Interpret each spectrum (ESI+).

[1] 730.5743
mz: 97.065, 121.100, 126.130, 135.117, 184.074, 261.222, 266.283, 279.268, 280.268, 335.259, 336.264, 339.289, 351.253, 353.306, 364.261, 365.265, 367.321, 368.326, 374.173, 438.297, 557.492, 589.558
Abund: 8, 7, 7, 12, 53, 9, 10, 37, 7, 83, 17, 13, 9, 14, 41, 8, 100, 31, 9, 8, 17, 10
annotation: C6H9O+, C9H13+, -, C10H15+, -, C18H29O+, -, C19H35O+, -, C21H35O3+, -, C21H39O3+, C21H35O4+, C22H41O3+, C18H39NO4P+, -, C23H43O3+, -, -, C21H45NO6P+, -, C39H73O3+ (loss of C2H8NO4P)
Result: Ion formula C41H81NO7P+; adduct and structure open. Confidence 0.99. Eluted at 578 s.

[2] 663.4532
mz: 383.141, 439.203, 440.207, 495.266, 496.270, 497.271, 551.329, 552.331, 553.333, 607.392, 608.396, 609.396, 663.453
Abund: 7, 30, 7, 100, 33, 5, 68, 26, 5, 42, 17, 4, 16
annotation: C22H24O4P+, C26H32O4P+, -, C30H40O4P+ (loss of C12H24), -, -, C34H48O4P+ (loss of C8H16), -, -, C38H56O4P+ (loss of C4H8), -, -, C42H64O4P+ precursor
Result: Putatively Tris(2,4-di-tert-butylphenyl)phosphate (C42H63O4P, [M+H]+): CC(C)(C)c1ccc(OP(=O)(Oc2ccc(C(C)(C)C)cc2C(C)(C)C)Oc2ccc(C(C)(C)C)cc2C(C)(C)C)c(C(C)(C)C)c1. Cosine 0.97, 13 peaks. Eluted at 709 s.

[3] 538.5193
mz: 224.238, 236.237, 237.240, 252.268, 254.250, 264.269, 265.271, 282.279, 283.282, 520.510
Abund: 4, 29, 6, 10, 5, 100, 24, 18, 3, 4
annotation: -, C16H30N+, -, C17H34N+, -, C18H34N+, -, C18H36NO+, -, C34H66NO2+ (loss of H2O)
Result: Cer 18:1;O2/16:0, C34H67NO3, [M+H]+; ceramide by its class-specific fragments. Double-bond positions are not determined. Eluted at 683 s.

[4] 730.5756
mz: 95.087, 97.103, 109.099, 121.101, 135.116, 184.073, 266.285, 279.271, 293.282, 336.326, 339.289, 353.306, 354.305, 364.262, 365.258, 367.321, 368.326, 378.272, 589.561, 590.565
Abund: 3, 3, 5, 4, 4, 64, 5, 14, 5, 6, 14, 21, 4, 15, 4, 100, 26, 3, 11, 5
annotation: -, -, -, C9H13+, -, -, C18H36N+, -, -, C22H42NO+, C21H39O3+, C22H41O3+, -, -, -, C23H43O3+, -, -, -, C35H77NO3P+ (loss of C6H4O4)
Result: Ion formula C41H81NO7P+; adduct and structure open. Class: Glycerophospholipids. Confidence 0.99. Eluted at 547 s.

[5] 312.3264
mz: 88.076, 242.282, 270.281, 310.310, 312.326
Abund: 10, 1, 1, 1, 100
annotation: C4H10NO+, -, -, -, C20H42NO+ precursor
Result: Likely formula C20H41NO ([M+H]+, ion C20H42NO+). Confidence 0.98. Eluted at 564 s.
Ranked candidates for C20H41NO [M+H]+: N-hexadecylbutanamide, CCCCCCCCCCCCCCCCNC(=O)CCC, p=0.15; N-hexadecyl-2-methylpropanamide, CCCCCCCCCCCCCCCCNC(=O)C(C)C, p=0.06; 4-hexadecylmorpholine, CCCCCCCCCCCCCCCCN1CCOCC1, p=0.04; something else, p=0.75

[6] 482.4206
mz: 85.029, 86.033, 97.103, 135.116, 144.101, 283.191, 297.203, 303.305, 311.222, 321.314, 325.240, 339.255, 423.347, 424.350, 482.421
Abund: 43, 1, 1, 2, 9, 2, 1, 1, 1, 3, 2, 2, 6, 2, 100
annotation: C4H5O2+, -, -, -, C7H14NO2+, C16H27O4+ (loss of C13H29N), -, -, -, C22H41O+ (loss of C7H15NO3), -, C20H35O4+ (loss of C9H21N), C26H47O4+ (loss of C3H9N), -, C29H56NO4+ precursor
Result: Fragments are those of a acylcarnitine. Mass fits CAR 22:1, C29H55NO4, as [M+H]+. Eluted at 527 s.

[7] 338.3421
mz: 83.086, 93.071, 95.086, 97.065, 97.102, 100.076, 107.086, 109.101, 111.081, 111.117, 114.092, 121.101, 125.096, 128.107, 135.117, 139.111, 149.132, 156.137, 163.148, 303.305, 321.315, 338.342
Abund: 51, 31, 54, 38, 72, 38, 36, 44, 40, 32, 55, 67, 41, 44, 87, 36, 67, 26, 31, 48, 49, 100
annotation: C6H11+, C7H9+, C7H11+, C6H9O+, C7H13+, C5H10NO+, C8H11+, C8H13+, C7H11O+, C8H15+, C6H12NO+, C9H13+, C8H13O+, C7H14NO+, C10H15+, C9H15O+ (loss of C13H29N), C11H17+ (loss of C11H27NO), C9H18NO+ (loss of C13H26), C12H19+ (loss of C10H25NO), C22H39+ (loss of H2O + NH3), C22H41O+ (loss of NH3), C22H44NO+ precursor
Result: FA 22:1 amide, C22H43NO, [M+H]+ (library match). Double-bond position and branching are not determined. Eluted at 584 s.

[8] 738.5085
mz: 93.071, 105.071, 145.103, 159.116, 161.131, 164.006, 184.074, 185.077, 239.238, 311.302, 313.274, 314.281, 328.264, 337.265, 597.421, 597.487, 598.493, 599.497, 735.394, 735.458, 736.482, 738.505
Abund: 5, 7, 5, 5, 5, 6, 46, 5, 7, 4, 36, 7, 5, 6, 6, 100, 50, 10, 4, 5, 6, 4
annotation: C7H9+, -, -, C12H15+, -, -, -, -, -, -, C19H37O3+, -, C22H34NO+, -, -, C39H65O4+ (loss of C2H8NO4P), C35H69NO4P+ (loss of C6H4O4), -, -, -, -, C41H73NO8P+ precursor
Result: Ion formula C41H73NO8P+; adduct and structure open. Confidence 1.00. Eluted at 633 s.

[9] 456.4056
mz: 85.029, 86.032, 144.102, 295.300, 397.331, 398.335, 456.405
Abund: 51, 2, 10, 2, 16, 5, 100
annotation: C4H5O2+, -, C7H14NO2+, C20H39O+ (loss of C7H15NO3), C24H45O4+ (loss of C3H9N), -, C27H54NO4+ precursor
Result: Lipid: CAR 20:0 (C27H53NO4, [M+H]+). Branching and the place of the chain on the backbone are not determined. Eluted at 522 s.

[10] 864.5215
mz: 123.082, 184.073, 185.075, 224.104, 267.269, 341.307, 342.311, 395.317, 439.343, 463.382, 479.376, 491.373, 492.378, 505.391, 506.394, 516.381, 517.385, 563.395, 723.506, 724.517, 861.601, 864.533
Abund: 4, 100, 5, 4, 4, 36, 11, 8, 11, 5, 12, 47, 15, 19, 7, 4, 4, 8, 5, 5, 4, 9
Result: Unassigned. Eluted at 549 s.

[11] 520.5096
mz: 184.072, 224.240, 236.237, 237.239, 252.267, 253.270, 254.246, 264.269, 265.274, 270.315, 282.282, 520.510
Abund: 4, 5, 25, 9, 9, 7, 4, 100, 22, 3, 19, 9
annotation: -, -, C16H30N+, -, C17H34N+, -, -, C18H34N+, -, -, -, C34H66NO2+ precursor
Result: Lipid: Cer 18:1;O2/16:0 (C34H67NO3, [M+H-H2O]+). Double-bond positions are not determined. Eluted at 683 s.

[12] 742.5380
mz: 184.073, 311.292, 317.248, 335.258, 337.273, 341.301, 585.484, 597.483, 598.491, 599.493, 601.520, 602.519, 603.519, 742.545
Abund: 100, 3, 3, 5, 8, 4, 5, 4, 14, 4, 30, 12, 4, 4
annotation: -, -, -, C21H35O3+, C21H37O3+, -, -, -, -, -, C39H69O4+ (loss of C2H8NO4P), -, -, C41H77NO8P+ precursor
Result: Ion formula C41H77NO8P+; adduct and structure open. Confidence 0.99. Eluted at 606 s.

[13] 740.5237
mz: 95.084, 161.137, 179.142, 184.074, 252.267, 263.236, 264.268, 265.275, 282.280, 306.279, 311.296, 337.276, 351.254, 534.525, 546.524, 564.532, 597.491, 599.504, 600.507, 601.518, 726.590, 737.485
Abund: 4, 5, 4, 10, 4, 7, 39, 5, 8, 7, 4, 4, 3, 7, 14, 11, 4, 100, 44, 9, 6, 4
annotation: -, -, -, -, -, C18H31O+, C18H34N+, -, C18H36NO+, C20H36NO+, C20H39O2+, -, -, C35H68NO2+, C36H68NO2+ (loss of C5H7O6P), C36H70NO3+ (loss of C5H5O5P), -, C39H67O4+ (loss of C2H8NO4P), -, C39H69O4+ (loss of C2H6NO4P), -, -
Result: Ion formula C41H75NO8P+; adduct and structure open. Confidence 1.00. Eluted at 652 s.

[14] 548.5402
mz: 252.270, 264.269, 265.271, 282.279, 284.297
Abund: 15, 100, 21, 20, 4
annotation: C17H34N+, C18H34N+, -, C18H36NO+, -
Result: [M+H-H2O]+ of Cer 18:1;O2/18:0, C36H71NO3 (rule-based lipid annotation). Eluted at 728 s.

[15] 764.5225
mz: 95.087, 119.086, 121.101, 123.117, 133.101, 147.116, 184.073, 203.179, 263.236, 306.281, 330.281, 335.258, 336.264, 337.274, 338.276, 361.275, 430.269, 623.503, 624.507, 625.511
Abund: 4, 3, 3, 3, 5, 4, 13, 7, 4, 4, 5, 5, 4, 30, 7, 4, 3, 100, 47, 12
annotation: -, -, -, -, C10H13+, -, -, C15H23+, C18H31O+, -, C22H36NO+, C21H35O3+, -, C21H37O3+, -, -, -, C41H67O4+ (loss of C2H8NO4P), -, -
Result: Ion formula C43H75NO8P+; adduct and structure open. Confidence 1.00. Eluted at 631 s.

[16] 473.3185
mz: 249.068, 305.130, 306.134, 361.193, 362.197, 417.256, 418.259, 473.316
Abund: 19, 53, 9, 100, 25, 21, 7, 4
annotation: C13H14O3P+, C17H22O3P+ (loss of C12H24), -, C21H30O3P+ (loss of C8H16), -, C25H38O3P+ (loss of C4H8), -, C29H46O3P+ precursor
Result: Likely formula C29H45O3P ([M+H]+, ion C29H46O3P+). Confidence 0.94. Eluted at 588 s.
Ranked candidates for C29H45O3P [M+H]+: CC(C)(C)c1ccc(OP(C)(=O)Oc2ccc(C(C)(C)C)cc2C(C)(C)C)c(C(C)(C)C)c1, p=0.25; bis(2,4-ditert-butylphenyl) methyl phosphite, COP(Oc1ccc(C(C)(C)C)cc1C(C)(C)C)Oc1ccc(C(C)(C)C)cc1C(C)(C)C, p=0.14; Cc1cc(C(C)(C)C)c(OP(O)Oc2ccc(C(C)(C)C)cc2C(C)(C)C)c(C(C)(C)C)c1, p=0.11; something else, p=0.50

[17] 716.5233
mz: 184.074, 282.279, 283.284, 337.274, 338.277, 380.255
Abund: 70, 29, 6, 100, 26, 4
annotation: -, C18H36NO+, -, C21H37O3+, -, -
Result: Ion formula C39H75NO8P+; adduct and structure open. Confidence 0.99. Eluted at 591 s.

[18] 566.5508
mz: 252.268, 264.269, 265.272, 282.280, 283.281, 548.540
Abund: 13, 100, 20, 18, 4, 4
annotation: C17H34N+, C18H34N+, -, C18H36NO+, -, -
Result: Lipid: Cer 18:1;O2/18:0 (C36H71NO3, [M+H]+). Eluted at 727 s.

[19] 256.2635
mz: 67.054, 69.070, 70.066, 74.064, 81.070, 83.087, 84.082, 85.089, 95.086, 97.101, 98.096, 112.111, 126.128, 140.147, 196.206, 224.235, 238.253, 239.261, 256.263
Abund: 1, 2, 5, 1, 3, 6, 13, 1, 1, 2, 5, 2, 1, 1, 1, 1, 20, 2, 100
annotation: C5H7+ (loss of C11H27NO), C5H9+ (loss of C11H25NO), -, -, C6H9+ (loss of C10H25NO), -, C5H10N+ (loss of C11H24O), -, C7H11+ (loss of C9H23NO), C7H13+ (loss of C9H21NO), C6H12N+ (loss of C10H22O), C7H14N+ (loss of C9H20O), C8H16N+ (loss of C8H18O), -, -, -, C16H32N+ (loss of H2O), -, C16H34NO+ precursor
Result: Likely formula C16H33NO ([M+H]+, ion C16H34NO+). Confidence 0.98. Eluted at 551 s.

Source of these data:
Source given for the study: food metagenome
MS platform: maXis
Preparation in this study: Food samples extracted following Global FoodOmics protocol; analysed by untargeted LC-MS/MS on a maXis qTOF instrument; injection volume and dilution vary.
Material: ground bison
Project: GFOP - subsets - Qemistree
